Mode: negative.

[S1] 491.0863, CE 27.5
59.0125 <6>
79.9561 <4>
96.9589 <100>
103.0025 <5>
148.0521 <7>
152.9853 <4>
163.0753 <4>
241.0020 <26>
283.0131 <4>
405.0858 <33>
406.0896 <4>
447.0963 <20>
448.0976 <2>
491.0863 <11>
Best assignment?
Best formula C22H17FN8OS2 as [M-H]-; not identified further.
Fragment ions: 96.9589 CH2FS2-; 103.0025 C4H4FS-; 148.0521 C7H6N3O-; 241.0020 C8H6FN4S2-; 491.0863 C22H16FN8OS2- precursor

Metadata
Study organism: Portulaca oleracea
MS platform: Q Exactive
Data set: Reference metabolome of Portulaca oleracea, several tissues, redundant spectra removed
